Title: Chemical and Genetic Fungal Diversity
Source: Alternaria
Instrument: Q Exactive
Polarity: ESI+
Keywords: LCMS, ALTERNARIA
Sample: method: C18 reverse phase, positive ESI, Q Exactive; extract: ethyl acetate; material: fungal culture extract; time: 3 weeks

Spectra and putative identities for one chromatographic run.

spec = Spectrum(id=1, precursor_charge="1+", rt_seconds=461, selected_ion_mz=603.4236, mzs=[603.4220, 585.4122, 567.4016, 431.3124, 415.3198, 399.2888, 294.2133, 293.2102, 285.2209, 275.2005, 235.2050, 165.1271, 157.0853, 151.1114, 139.0750, 137.0594, 125.0959, 121.1010, 119.0853, 109.1010, 109.0646, 107.0853, 105.0697, 99.0802, 97.1010, 97.0645, 95.0853, 95.0489, 93.0697, 83.0853, 81.0697, 79.0540, 71.0854, 69.0698, 67.0542, 55.0545], intensities=[14, 23, 10, 8, 11, 8, 12, 100, 9, 16, 33, 19, 9, 9, 26, 56, 8, 9, 8, 14, 26, 11, 9, 16, 14, 11, 24, 26, 16, 17, 28, 10, 19, 16, 16, 10], annotation=["precursor", "C36H57O6+ (loss of H2O)", "C36H55O5+ (loss of 2 H2O)", "", "C27H43O3+ (loss of C9H16O4)", "C26H39O3+", "", "C18H29O3+", "C20H29O+", "C18H27O2+", "C16H27O+", "C11H17O+", "C8H13O3+", "C10H15O+", "C8H11O2+", "C8H9O2+", "C8H13O+", "", "C9H11+", "C8H13+", "C7H9O+", "C8H11+", "C8H9+", "C6H11O+", "C7H13+", "C6H9O+", "C7H11+", "C6H7O+", "C7H9+", "C6H11+", "C6H9+", "C6H7+", "C5H11+", "C5H9+", "C5H7+", "C4H7+"])
Call: Best ion formula, uncertain: C36H59O7+. (p = 0.85)

spec = Spectrum(id=2, precursor_charge="1+", rt_seconds=462, selected_ion_mz=331.2253, mzs=[331.2248, 314.1743, 313.2151, 304.1900, 295.2048, 231.1374, 221.1158, 213.1270, 191.1790, 189.1634, 189.1270, 188.0549, 170.0444, 163.1476, 161.1321, 152.0338, 149.1322, 147.1165, 145.1009, 141.0543, 135.1165, 133.1009, 123.0437, 121.1009, 119.0853, 109.1010, 107.0853, 105.0697, 102.0547, 95.0853, 95.0489, 93.0697, 84.0442, 81.0697, 69.0698, 67.0542], intensities=[100, 15, 55, 43, 37, 13, 13, 10, 34, 26, 13, 59, 20, 71, 14, 30, 16, 23, 11, 35, 35, 16, 34, 28, 11, 74, 31, 12, 16, 24, 36, 15, 12, 28, 14, 11], annotation=["precursor", "", "C21H29O2+ (loss of H2O)", "", "C21H27O+ (loss of 2 H2O)", "C15H19O2+ (loss of C6H12O)", "C13H17O3+ (loss of C8H14)", "C15H17O+ (loss of C6H14O2)", "C14H23+ (loss of C7H8O3)", "C14H21+ (loss of C7H10O3)", "C13H17O+ (loss of C8H14O2)", "", "", "C12H19+ (loss of C9H12O3)", "C12H17+ (loss of C9H14O3)", "", "C11H17+ (loss of C10H14O3)", "C11H15+ (loss of C10H16O3)", "C11H13+ (loss of C10H18O3)", "C7H9O3+ (loss of C14H22)", "C10H15+ (loss of C11H16O3)", "", "C7H7O2+", "", "C9H11+", "C8H13+", "C8H11+", "C8H9+", "", "C7H11+", "C6H7O+", "C7H9+", "", "C6H9+", "C5H9+", "C5H7+"])
Call: Composition C21H31O3+; not identified further. (p = 0.97)

spec = Spectrum(id=3, precursor_charge="1+", rt_seconds=462, selected_ion_mz=585.4141, mzs=[585.4151, 567.4070, 415.3199, 319.2262, 294.2139, 293.2105, 291.1944, 275.2000, 191.1425, 170.1536, 165.1270, 165.0907, 147.1165, 145.1007, 139.0751, 138.0627, 137.0595, 131.0853, 121.1009, 119.0853, 109.1011, 109.0646, 107.0853, 105.0697, 97.0646, 95.0854, 95.0489, 93.0697, 83.0853, 81.0697, 81.0333, 79.0541, 71.0854, 69.0698, 67.0542, 55.0544], intensities=[19, 5, 21, 12, 11, 100, 5, 17, 4, 6, 28, 6, 5, 4, 6, 5, 64, 5, 7, 5, 5, 32, 8, 6, 5, 11, 10, 10, 10, 17, 5, 7, 4, 8, 10, 6], annotation=["precursor", "", "C27H43O3+ (loss of C9H14O3)", "C20H31O3+", "", "C18H29O3+", "C18H27O3+", "C18H27O2+", "C13H19O+", "", "C11H17O+", "C10H13O2+", "C11H15+", "C11H13+", "C8H11O2+", "", "C8H9O2+", "C10H11+", "", "C9H11+", "C8H13+", "C7H9O+", "C8H11+", "C8H9+", "C6H9O+", "C7H11+", "C6H7O+", "C7H9+", "C6H11+", "C6H9+", "C5H5O+", "C6H7+", "C5H11+", "C5H9+", "C5H7+", "C4H7+"])
Call: Composition C36H57O6+; not identified further. (p = 0.96)

spec = Spectrum(id=4, precursor_charge="1+", rt_seconds=463, selected_ion_mz=400.2470, mzs=[400.2470, 382.2368, 372.2529, 356.2209, 332.1851, 239.1787, 229.1947, 202.1667, 201.1633, 200.0915, 196.0965, 188.0549, 182.0808, 178.0858, 173.1322, 163.1477, 161.1321, 159.1165, 156.0652, 152.0702, 152.0339, 145.1009, 144.0652, 133.1009, 131.0852, 121.1009, 119.0853, 109.1010, 107.0853, 105.0697, 95.0853, 93.0697, 84.0442, 81.0697, 79.0541, 55.0545], intensities=[37, 20, 6, 5, 7, 5, 7, 10, 100, 6, 39, 12, 7, 16, 5, 6, 5, 13, 6, 7, 10, 30, 6, 7, 8, 7, 7, 7, 19, 22, 9, 8, 15, 11, 8, 5], annotation=["precursor", "C24H32NO3+ (loss of H2O)", "", "", "C19H26NO4+ (loss of C5H8)", "", "", "", "C15H21+ (loss of C9H13NO4)", "", "C10H14NO3+", "", "C9H12NO3+", "C10H12NO2+", "C13H17+", "C12H19+", "C12H17+", "C12H15+", "C7H10NO3+", "C8H10NO2+", "C7H6NO3+", "C11H13+", "", "", "C10H11+", "", "C9H11+", "C8H13+", "C8H11+", "C8H9+", "C7H11+", "C7H9+", "C4H6NO+", "C6H9+", "C6H7+", ""])
Call: C24H33NO4, [M+H]+: Altersetin or an isomer (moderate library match). OC1=NC(C(C)O)C(=O)C1=C(O)C1(C)C(C=CC=CC)C=CC2CC(C)CCC21 The isomer CC=CC=CC1C=CC2CC(C)CCC2C1(C)C(=O)c1c(O)[nH]c(C(C)O)c1O fits about as well. Belongs to Organoheterocyclic compounds > Pyrrolines.

spec = Spectrum(id=5, precursor_charge="1+", rt_seconds=463, selected_ion_mz=184.0965, mzs=[184.0964, 168.0732, 167.1060, 167.0699, 166.0857, 165.0906, 157.0855, 149.0595, 143.0812, 142.0858, 142.0494, 141.9831, 141.0543, 140.0785, 139.0750, 138.0912, 126.0630, 125.0594, 125.0233, 124.0753, 123.1167, 123.0439, 121.1009, 121.0645, 117.9794, 116.9717, 114.9561, 114.0912, 111.0801, 107.0490, 100.0391, 97.0646, 93.0697, 83.0489, 81.0697, 72.0806], intensities=[100, 1, 1, 24, 10, 1, 6, 1, 1, 4, 5, 2, 3, 2, 41, 1, 1, 29, 1, 3, 1, 1, 3, 4, 2, 1, 1, 1, 2, 1, 2, 4, 2, 2, 3, 2], annotation=["precursor", "", "", "C9H11O3+ (loss of NH3)", "C9H12NO2+ (loss of H2O)", "", "C8H13O3+ (loss of HCN)", "", "", "C7H12NO2+ (loss of C2H2O)", "C6H8NO3+ (loss of C3H6)", "", "C7H9O3+ (loss of C2H5N)", "", "C8H11O2+ (loss of CH3NO)", "", "", "C7H9O2+ (loss of C2H5NO)", "", "C7H10NO+ (loss of C2H4O2)", "", "", "", "C8H9O+ (loss of CH5NO2)", "", "", "", "", "C7H11O+ (loss of C2H3NO2)", "", "", "C6H9O+ (loss of C3H5NO2)", "C7H9+ (loss of C2H5NO3)", "C5H7O+ (loss of C4H7NO2)", "C6H9+ (loss of C3H5NO3)", "C4H10N+ (loss of C5H4O3)"])
Call: Ion C9H14NO3+, likely [M+H]+ of C9H13NO3; structure open. (p = 0.92).
Ranked candidates for C9H13NO3 [M+H]+: 3-Aipta, CC(=O)C1=C(O)C(C(C)C)NC1=O: 0.15 | not listed: 0.85
